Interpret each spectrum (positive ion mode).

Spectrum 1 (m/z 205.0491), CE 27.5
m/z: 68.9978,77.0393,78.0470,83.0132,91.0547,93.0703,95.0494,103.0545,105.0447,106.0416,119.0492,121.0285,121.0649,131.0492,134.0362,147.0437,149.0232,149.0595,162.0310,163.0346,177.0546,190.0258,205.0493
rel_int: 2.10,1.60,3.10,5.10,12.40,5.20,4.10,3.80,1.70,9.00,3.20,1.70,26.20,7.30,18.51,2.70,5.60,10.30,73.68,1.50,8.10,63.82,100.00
assignment: -,-,-,C4H3O2+,C7H7+,-,-,C8H7+,-,C7H6O+•,C8H7O+ (C3H2O3 lost),-,C8H9O+ (C3O3 lost),C9H7O+ (C2H2O3 lost),C8H6O2+•,-,C8H5O3+ (C3H4O lost),C9H9O2+ (C2O2 lost),C9H6O3+•,-,C10H9O3+ (CO lost),C10H6O4+•,C11H9O4+ precursor
What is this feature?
The ion is C11H9O4+. Confidence 1.00.

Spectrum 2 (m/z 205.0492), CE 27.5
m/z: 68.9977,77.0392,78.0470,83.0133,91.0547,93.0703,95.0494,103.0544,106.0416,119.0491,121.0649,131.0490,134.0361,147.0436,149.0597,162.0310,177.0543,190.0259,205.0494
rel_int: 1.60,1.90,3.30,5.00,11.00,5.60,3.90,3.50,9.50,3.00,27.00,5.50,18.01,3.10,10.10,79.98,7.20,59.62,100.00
assignment: -,-,-,C4H3O2+,C7H7+,-,-,C8H7+,C7H6O+•,-,C8H9O+ (C3O3 lost),C9H7O+ (C2H2O3 lost),C8H6O2+•,-,C9H9O2+ (C2O2 lost),C9H6O3+•,C10H9O3+ (CO lost),C10H6O4+•,C11H9O4+ precursor
What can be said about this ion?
The ion is C11H9O4+. Confidence 1.00.

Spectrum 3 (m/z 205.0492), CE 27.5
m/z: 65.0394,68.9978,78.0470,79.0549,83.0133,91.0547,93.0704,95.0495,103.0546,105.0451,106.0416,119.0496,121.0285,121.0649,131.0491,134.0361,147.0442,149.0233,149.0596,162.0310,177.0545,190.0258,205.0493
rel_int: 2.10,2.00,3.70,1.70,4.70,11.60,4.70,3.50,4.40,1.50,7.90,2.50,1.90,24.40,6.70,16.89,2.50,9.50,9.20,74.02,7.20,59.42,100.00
assignment: -,-,-,-,C4H3O2+,C7H7+,-,-,C8H7+,-,C7H6O+•,-,-,C8H9O+ (C3O3 lost),C9H7O+ (C2H2O3 lost),C8H6O2+•,-,C8H5O3+ (C3H4O lost),C9H9O2+ (C2O2 lost),C9H6O3+•,C10H9O3+ (CO lost),C10H6O4+•,C11H9O4+ precursor
What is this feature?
The ion is C11H9O4+. Confidence 1.00.

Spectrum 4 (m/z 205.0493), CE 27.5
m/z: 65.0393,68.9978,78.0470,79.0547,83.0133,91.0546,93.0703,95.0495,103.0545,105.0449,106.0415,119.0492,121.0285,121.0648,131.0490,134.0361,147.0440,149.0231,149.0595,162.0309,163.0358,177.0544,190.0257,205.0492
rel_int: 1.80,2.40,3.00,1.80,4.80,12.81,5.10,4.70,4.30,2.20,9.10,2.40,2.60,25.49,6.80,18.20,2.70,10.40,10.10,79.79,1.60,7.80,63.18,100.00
assignment: -,-,-,-,C4H3O2+,C7H7+,-,-,C8H7+,-,C7H6O+•,-,-,C8H9O+ (C3O3 lost),C9H7O+ (C2H2O3 lost),C8H6O2+•,-,C8H5O3+ (C3H4O lost),C9H9O2+ (C2O2 lost),C9H6O3+•,-,C10H9O3+ (CO lost),C10H6O4+•,C11H9O4+ precursor
Best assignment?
The ion is C11H9O4+. Confidence 1.00.

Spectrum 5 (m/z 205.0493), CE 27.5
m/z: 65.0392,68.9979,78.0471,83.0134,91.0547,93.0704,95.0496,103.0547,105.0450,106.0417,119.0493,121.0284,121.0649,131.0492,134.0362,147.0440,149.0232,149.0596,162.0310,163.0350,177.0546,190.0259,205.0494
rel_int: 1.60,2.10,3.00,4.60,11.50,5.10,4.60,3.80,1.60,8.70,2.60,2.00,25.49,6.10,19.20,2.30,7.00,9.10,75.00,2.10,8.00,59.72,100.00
assignment: -,-,-,C4H3O2+,C7H7+,-,-,C8H7+,-,C7H6O+•,-,-,C8H9O+ (C3O3 lost),C9H7O+ (C2H2O3 lost),C8H6O2+•,-,C8H5O3+ (C3H4O lost),C9H9O2+ (C2O2 lost),C9H6O3+•,-,C10H9O3+ (CO lost),C10H6O4+•,C11H9O4+ precursor
What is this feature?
The ion is C11H9O4+. Confidence 1.00.

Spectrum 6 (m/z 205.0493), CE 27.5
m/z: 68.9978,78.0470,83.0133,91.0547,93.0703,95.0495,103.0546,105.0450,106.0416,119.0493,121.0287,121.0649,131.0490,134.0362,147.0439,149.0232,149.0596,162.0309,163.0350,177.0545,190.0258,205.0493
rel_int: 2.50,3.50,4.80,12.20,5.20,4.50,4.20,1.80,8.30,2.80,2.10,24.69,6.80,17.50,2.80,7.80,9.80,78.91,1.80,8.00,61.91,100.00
assignment: -,-,C4H3O2+,C7H7+,-,-,C8H7+,-,C7H6O+•,-,-,C8H9O+ (C3O3 lost),C9H7O+ (C2H2O3 lost),C8H6O2+•,-,C8H5O3+ (C3H4O lost),C9H9O2+ (C2O2 lost),C9H6O3+•,-,C10H9O3+ (CO lost),C10H6O4+•,C11H9O4+ precursor
What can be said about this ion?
The ion is C11H9O4+. Confidence 1.00.

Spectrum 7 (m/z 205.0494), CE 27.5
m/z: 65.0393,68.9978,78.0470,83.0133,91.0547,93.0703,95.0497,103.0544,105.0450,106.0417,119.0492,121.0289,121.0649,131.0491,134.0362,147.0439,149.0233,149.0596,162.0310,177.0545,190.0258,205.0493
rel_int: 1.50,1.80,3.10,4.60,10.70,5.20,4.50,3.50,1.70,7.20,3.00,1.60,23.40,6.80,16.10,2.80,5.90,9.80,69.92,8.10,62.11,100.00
assignment: -,-,-,C4H3O2+,C7H7+,-,-,C8H7+,-,C7H6O+•,C8H7O+ (C3H2O3 lost),-,C8H9O+ (C3O3 lost),C9H7O+ (C2H2O3 lost),C8H6O2+•,C9H7O2+ (C2H2O2 lost),C8H5O3+ (C3H4O lost),C9H9O2+ (C2O2 lost),C9H6O3+•,C10H9O3+ (CO lost),C10H6O4+•,C11H9O4+ precursor
What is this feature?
The ion is C11H9O4+. Confidence 1.00.

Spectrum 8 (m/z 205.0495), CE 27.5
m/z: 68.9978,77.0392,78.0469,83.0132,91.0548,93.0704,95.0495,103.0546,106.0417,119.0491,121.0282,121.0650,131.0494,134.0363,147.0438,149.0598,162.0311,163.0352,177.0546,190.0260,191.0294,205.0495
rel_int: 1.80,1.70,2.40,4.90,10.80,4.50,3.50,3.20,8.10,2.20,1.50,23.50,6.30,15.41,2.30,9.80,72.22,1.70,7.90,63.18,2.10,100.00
assignment: -,-,-,C4H3O2+,C7H7+,-,-,C8H7+,C7H6O+•,-,-,C8H9O+ (C3O3 lost),C9H7O+ (C2H2O3 lost),C8H6O2+•,-,C9H9O2+ (C2O2 lost),C9H6O3+•,-,C10H9O3+ (CO lost),C10H6O4+•,-,C11H9O4+ precursor
Which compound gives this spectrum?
The ion is C11H9O4+. Confidence 1.00.

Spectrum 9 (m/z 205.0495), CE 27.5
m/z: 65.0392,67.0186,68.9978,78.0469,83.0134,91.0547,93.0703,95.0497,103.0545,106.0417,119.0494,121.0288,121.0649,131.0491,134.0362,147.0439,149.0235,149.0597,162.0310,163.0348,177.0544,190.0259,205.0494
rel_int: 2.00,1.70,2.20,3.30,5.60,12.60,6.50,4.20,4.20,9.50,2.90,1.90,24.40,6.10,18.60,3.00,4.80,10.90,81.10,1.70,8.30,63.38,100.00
assignment: -,-,-,-,C4H3O2+,C7H7+,-,-,C8H7+,C7H6O+•,-,-,C8H9O+ (C3O3 lost),C9H7O+ (C2H2O3 lost),C8H6O2+•,-,C8H5O3+ (C3H4O lost),C9H9O2+ (C2O2 lost),C9H6O3+•,-,C10H9O3+ (CO lost),C10H6O4+•,C11H9O4+ precursor
What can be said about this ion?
The ion is C11H9O4+. Confidence 1.00.

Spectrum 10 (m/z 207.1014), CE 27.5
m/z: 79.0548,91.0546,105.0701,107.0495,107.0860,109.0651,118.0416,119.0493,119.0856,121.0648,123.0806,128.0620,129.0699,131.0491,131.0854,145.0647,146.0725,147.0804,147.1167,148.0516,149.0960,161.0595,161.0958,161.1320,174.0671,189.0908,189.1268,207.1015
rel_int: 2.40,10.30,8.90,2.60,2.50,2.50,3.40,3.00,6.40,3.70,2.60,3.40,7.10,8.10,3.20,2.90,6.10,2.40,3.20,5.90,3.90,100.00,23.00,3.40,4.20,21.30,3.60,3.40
assignment: -,C7H7+,C8H9+,-,-,-,-,-,C9H11+ (C3H4O3 lost),-,-,-,C10H9+ (C2H6O3 lost),C9H7O+ (C3H8O2 lost),-,-,-,-,-,-,-,C10H9O2+ (C2H6O lost),C11H13O+ (CH2O2 lost),-,-,C12H13O2+ (H2O lost),-,C12H15O3+ precursor
What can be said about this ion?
C12H15O3+; most likely C12H14O3 as [M+H]+. No structure assigned. Confidence 0.95.
Ranked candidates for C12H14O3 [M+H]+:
- COc1cc(CCCO)cc2ccoc12: 0.43
- not listed: 0.57

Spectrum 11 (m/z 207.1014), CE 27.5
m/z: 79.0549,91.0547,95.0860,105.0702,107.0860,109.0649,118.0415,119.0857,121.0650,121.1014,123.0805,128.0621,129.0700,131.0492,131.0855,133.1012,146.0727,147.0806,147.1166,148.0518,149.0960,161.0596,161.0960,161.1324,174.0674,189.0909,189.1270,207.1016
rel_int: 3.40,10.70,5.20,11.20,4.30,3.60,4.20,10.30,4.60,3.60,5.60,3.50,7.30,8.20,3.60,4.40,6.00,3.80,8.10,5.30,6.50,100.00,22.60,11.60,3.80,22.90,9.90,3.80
assignment: -,C7H7+,C7H11+,C8H9+,C8H11+,-,-,C9H11+ (C3H4O3 lost),C8H9O+ (C4H6O2 lost),-,C8H11O+ (C4H4O2 lost),-,C10H9+ (C2H6O3 lost),C9H7O+ (C3H8O2 lost),-,C10H13+ (C2H2O3 lost),-,-,-,-,C10H13O+ (C2H2O2 lost),C10H9O2+ (C2H6O lost),C11H13O+ (CH2O2 lost),-,-,C12H13O2+ (H2O lost),-,C12H15O3+ precursor
Which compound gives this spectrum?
The ion is C12H15O3+. Confidence 1.00.

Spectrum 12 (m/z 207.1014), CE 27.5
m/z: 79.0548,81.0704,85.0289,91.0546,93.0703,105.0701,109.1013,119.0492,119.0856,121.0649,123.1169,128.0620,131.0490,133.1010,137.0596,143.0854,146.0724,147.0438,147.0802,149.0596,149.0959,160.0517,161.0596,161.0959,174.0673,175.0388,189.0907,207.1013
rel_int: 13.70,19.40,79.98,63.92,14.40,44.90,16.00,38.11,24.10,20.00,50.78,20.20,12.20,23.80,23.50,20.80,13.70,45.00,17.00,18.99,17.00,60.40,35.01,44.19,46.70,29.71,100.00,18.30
assignment: C6H7+,C6H9+,C4H5O2+,C7H7+,C7H9+,C8H9+,C8H13+ (C4H2O3 lost),C8H7O+ (C4H8O2 lost),C9H11+ (C3H4O3 lost),C8H9O+ (C4H6O2 lost),C9H15+ (C3O3 lost),C10H8+•,C9H7O+ (C3H8O2 lost),C10H13+ (C2H2O3 lost),C8H9O2+ (C4H6O lost),C11H11+ (CH2O2 + H2O lost),C10H10O+•,C9H7O2+ (C3H8O lost),C10H11O+ (C2H4O2 lost),C9H9O2+ (C3H6O lost),C10H13O+ (C2H2O2 lost),C10H8O2+•,C10H9O2+ (C2H6O lost),C11H13O+ (CH2O2 lost),C11H10O2+•,-,C12H13O2+ (H2O lost),C12H15O3+ precursor
Best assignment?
The ion is C12H15O3+. Confidence 1.00.

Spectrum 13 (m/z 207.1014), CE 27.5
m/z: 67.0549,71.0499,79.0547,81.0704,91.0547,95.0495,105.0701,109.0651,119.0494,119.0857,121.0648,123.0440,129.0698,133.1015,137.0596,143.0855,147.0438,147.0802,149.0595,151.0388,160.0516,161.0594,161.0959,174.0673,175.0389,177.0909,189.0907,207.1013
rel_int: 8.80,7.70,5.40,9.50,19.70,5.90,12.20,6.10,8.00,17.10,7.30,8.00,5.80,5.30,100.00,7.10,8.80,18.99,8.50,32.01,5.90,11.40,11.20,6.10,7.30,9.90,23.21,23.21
assignment: C5H7+,C4H7O+,C6H7+,C6H9+,C7H7+,C6H7O+,C8H9+,C7H9O+ (C5H6O2 lost),C8H7O+ (C4H8O2 lost),C9H11+ (C3H4O3 lost),C8H9O+ (C4H6O2 lost),C7H7O2+ (C5H8O lost),C10H9+ (C2H6O3 lost),C10H13+ (C2H2O3 lost),C8H9O2+ (C4H6O lost),C11H11+ (CH2O2 + H2O lost),C9H7O2+ (C3H8O lost),C10H11O+ (C2H4O2 lost),C9H9O2+ (C3H6O lost),C8H7O3+ (C4H8 lost),-,C10H9O2+ (C2H6O lost),C11H13O+ (CH2O2 lost),-,-,C11H13O2+ (CH2O lost),C12H13O2+ (H2O lost),C12H15O3+ precursor
Identity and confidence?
The ion is C12H15O3+. Confidence 1.00.

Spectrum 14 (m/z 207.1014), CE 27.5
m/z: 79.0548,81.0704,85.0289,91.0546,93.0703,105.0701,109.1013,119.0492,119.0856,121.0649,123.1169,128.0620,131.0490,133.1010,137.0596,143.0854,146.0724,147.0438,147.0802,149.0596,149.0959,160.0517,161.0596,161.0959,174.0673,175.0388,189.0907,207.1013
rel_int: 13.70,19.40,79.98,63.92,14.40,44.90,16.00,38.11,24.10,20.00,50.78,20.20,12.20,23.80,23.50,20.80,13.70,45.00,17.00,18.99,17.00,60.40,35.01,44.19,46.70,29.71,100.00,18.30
assignment: C6H7+,C6H9+,C4H5O2+,C7H7+,C7H9+,C8H9+,C8H13+ (C4H2O3 lost),C8H7O+ (C4H8O2 lost),C9H11+ (C3H4O3 lost),C8H9O+ (C4H6O2 lost),C9H15+ (C3O3 lost),C10H8+•,C9H7O+ (C3H8O2 lost),C10H13+ (C2H2O3 lost),C8H9O2+ (C4H6O lost),C11H11+ (CH2O2 + H2O lost),C10H10O+•,C9H7O2+ (C3H8O lost),C10H11O+ (C2H4O2 lost),C9H9O2+ (C3H6O lost),C10H13O+ (C2H2O2 lost),C10H8O2+•,C10H9O2+ (C2H6O lost),C11H13O+ (CH2O2 lost),C11H10O2+•,-,C12H13O2+ (H2O lost),C12H15O3+ precursor
Which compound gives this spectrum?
The ion is C12H15O3+. Confidence 1.00.

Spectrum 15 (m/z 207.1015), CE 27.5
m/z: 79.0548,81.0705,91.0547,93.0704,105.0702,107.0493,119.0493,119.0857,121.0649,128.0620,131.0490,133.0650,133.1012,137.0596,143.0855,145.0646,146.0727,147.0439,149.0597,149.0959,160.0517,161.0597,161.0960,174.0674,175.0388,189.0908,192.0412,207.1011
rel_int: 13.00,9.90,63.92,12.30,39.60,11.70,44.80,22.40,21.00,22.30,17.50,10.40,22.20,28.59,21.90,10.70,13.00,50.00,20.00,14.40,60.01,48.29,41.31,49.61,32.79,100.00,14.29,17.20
assignment: C6H7+,C6H9+,C7H7+,C7H9+,C8H9+,C7H7O+,C8H7O+ (C4H8O2 lost),C9H11+ (C3H4O3 lost),C8H9O+ (C4H6O2 lost),C10H8+•,C9H7O+ (C3H8O2 lost),C9H9O+ (C3H6O2 lost),C10H13+ (C2H2O3 lost),C8H9O2+ (C4H6O lost),C11H11+ (CH2O2 + H2O lost),C10H9O+ (C2H6O2 lost),C10H10O+•,C9H7O2+ (C3H8O lost),C9H9O2+ (C3H6O lost),C10H13O+ (C2H2O2 lost),C10H8O2+•,C10H9O2+ (C2H6O lost),C11H13O+ (CH2O2 lost),C11H10O2+•,-,C12H13O2+ (H2O lost),-,C12H15O3+ precursor
Best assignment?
The ion is C12H15O3+. Confidence 1.00.

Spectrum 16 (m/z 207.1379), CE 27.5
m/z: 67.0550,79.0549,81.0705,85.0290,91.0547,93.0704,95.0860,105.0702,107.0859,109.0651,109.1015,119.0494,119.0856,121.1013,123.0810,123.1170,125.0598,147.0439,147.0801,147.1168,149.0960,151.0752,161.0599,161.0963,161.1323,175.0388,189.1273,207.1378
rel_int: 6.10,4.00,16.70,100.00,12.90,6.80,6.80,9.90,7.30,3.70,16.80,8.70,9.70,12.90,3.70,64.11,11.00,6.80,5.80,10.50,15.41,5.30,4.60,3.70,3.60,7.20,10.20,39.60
assignment: C5H7+,C6H7+,C6H9+,C4H5O2+,C7H7+,C7H9+,C7H11+,C8H9+,C8H11+,-,C8H13+ (C5H6O2 lost),C8H7O+ (C5H12O lost),C9H11+ (C4H8O2 lost),C9H13+ (C4H6O2 lost),-,C9H15+ (C4H4O2 lost),C7H9O2+ (C6H10 lost),-,C10H11O+ (C3H8O lost),C11H15+ (C2H4O2 lost),C10H13O+ (C3H6O lost),C9H11O2+ (C4H8 lost),-,-,-,-,C13H17O+ (H2O lost),C13H19O2+ precursor
Best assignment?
The ion is C13H19O2+. Confidence 1.00.

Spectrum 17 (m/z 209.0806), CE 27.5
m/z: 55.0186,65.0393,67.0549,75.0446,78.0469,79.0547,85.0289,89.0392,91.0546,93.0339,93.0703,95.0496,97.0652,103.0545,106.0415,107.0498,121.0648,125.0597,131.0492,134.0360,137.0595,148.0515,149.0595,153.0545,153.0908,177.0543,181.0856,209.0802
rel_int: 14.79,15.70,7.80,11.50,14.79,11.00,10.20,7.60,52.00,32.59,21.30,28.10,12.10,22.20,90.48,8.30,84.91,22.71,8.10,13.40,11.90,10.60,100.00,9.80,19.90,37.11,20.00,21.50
assignment: C3H3O+,C5H5+,C5H7+,C3H7O2+,C6H6+•,C6H7+,C4H5O2+,C7H5+,C7H7+,C6H5O+,C7H9+,C6H7O+,C6H9O+,C8H7+,C7H6O+•,C7H7O+,C8H9O+ (C3H4O3 lost),C7H9O2+ (C4H4O2 lost),C9H7O+ (C2H6O3 lost),C8H6O2+•,C8H9O2+ (C3H4O2 lost),C9H8O2+•,C9H9O2+ (C2H4O2 lost),C8H9O3+ (C3H4O lost),C9H13O2+ (C2O2 lost),C10H9O3+ (CH4O lost),C10H13O3+ (CO lost),C11H13O4+ precursor
Best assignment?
The ion is C11H13O4+. Confidence 1.00.

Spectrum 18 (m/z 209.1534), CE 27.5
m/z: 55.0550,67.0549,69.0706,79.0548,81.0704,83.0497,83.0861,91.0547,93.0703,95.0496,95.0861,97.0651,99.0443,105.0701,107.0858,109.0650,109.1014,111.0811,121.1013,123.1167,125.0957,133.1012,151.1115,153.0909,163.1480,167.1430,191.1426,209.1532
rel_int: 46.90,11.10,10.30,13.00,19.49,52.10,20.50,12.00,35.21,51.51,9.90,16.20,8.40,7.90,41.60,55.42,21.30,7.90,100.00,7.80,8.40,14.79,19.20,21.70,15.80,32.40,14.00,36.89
assignment: C4H7+,C5H7+,C5H9+,C6H7+,C6H9+,C5H7O+,C6H11+,C7H7+,C7H9+,C6H7O+,C7H11+,C6H9O+,C5H7O2+,C8H9+,C8H11+,C7H9O+,C8H13+,C7H11O+ (C6H10O lost),C9H13+ (C4H8O2 lost),C9H15+ (C4H6O2 lost),C8H13O+ (C5H8O lost),C10H13+ (C3H8O2 lost),C10H15O+ (C3H6O lost),C9H13O2+ (C4H8 lost),C12H19+ (CH2O2 lost),C11H19O+ (C2H2O lost),C13H19O+ (H2O lost),C13H21O2+ precursor
Which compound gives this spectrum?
The ion is C13H21O2+. Confidence 1.00.

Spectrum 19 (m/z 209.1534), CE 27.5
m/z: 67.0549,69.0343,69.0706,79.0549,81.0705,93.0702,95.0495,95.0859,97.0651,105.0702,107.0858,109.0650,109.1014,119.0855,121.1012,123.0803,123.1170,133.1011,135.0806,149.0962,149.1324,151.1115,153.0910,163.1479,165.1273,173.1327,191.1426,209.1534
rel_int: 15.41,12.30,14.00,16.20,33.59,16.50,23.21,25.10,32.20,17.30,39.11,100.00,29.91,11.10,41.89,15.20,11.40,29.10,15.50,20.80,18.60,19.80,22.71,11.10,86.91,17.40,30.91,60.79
assignment: C5H7+,C4H5O+,C5H9+,C6H7+,C6H9+,C7H9+,C6H7O+,C7H11+,C6H9O+,C8H9+,C8H11+,C7H9O+,C8H13+,C9H11+ (C4H10O2 lost),C9H13+ (C4H8O2 lost),C8H11O+ (C5H10O lost),C9H15+ (C4H6O2 lost),C10H13+ (C3H8O2 lost),C9H11O+ (C4H10O lost),C10H13O+ (C3H8O lost),C11H17+ (C2H4O2 lost),C10H15O+ (C3H6O lost),C9H13O2+ (C4H8 lost),C12H19+ (CH2O2 lost),C11H17O+ (C2H4O lost),C13H17+ (2 H2O lost),C13H19O+ (H2O lost),C13H21O2+ precursor
What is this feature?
The ion is C13H21O2+. Confidence 1.00.

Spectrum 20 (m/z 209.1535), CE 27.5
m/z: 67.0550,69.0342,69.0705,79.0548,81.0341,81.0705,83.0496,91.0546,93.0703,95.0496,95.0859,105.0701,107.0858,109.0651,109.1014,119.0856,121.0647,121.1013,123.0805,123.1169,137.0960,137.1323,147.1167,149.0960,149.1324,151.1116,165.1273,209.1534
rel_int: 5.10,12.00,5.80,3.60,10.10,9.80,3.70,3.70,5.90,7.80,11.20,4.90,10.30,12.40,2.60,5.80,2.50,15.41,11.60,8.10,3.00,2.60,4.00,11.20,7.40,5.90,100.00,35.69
assignment: C5H7+,C4H5O+,C5H9+,-,C5H5O+,C6H9+,-,-,C7H9+,C6H7O+,C7H11+,C8H9+,C8H11+,C7H9O+,-,C9H11+ (C4H10O2 lost),-,C9H13+ (C4H8O2 lost),C8H11O+ (C5H10O lost),C9H15+ (C4H6O2 lost),-,-,C11H15+ (C2H6O2 lost),C10H13O+ (C3H8O lost),C11H17+ (C2H4O2 lost),C10H15O+ (C3H6O lost),C11H17O+ (C2H4O lost),C13H21O2+ precursor
Annotation?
The ion is C13H21O2+. Confidence 1.00.

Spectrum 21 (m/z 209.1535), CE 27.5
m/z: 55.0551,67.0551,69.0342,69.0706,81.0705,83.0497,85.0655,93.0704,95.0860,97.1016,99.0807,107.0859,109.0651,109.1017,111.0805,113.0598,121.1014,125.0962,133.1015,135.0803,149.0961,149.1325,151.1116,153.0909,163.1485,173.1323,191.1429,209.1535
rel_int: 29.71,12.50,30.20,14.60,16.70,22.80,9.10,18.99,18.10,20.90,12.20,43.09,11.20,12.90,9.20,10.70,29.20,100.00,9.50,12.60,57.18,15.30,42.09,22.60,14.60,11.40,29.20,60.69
assignment: C4H7+,C5H7+,C4H5O+,C5H9+,C6H9+,C5H7O+,C5H9O+,C7H9+,C7H11+,C7H13+,C6H11O+,C8H11+,C7H9O+,C8H13+,C7H11O+ (C6H10O lost),C6H9O2+ (C7H12 lost),C9H13+ (C4H8O2 lost),C8H13O+ (C5H8O lost),C10H13+ (C3H8O2 lost),C9H11O+ (C4H10O lost),C10H13O+ (C3H8O lost),C11H17+ (C2H4O2 lost),C10H15O+ (C3H6O lost),C9H13O2+ (C4H8 lost),C12H19+ (CH2O2 lost),C13H17+ (2 H2O lost),C13H19O+ (H2O lost),C13H21O2+ precursor
What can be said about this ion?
The ion is C13H21O2+. Confidence 1.00.

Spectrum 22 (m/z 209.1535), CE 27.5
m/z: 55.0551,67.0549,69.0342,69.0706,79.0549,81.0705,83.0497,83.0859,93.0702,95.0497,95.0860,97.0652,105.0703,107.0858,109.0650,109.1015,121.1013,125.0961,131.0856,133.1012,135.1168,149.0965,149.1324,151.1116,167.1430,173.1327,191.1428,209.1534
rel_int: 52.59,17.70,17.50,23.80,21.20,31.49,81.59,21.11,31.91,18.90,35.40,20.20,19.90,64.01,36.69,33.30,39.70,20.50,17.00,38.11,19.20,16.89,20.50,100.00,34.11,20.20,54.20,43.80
assignment: C4H7+,C5H7+,C4H5O+,C5H9+,C6H7+,C6H9+,C5H7O+,C6H11+,C7H9+,C6H7O+,C7H11+,C6H9O+,C8H9+,C8H11+,C7H9O+,C8H13+,C9H13+ (C4H8O2 lost),C8H13O+ (C5H8O lost),C10H11+ (C3H10O2 lost),C10H13+ (C3H8O2 lost),C10H15+ (C3H6O2 lost),C10H13O+ (C3H8O lost),C11H17+ (C2H4O2 lost),C10H15O+ (C3H6O lost),C11H19O+ (C2H2O lost),C13H17+ (2 H2O lost),C13H19O+ (H2O lost),C13H21O2+ precursor
What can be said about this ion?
The ion is C13H21O2+. Confidence 1.00.

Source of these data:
Organism listed for the study: Clematis chinensis
Instrument: Q Exactive
Data set: Reference metabolome of Clematis chinensis, several tissues, redundant spectra removed
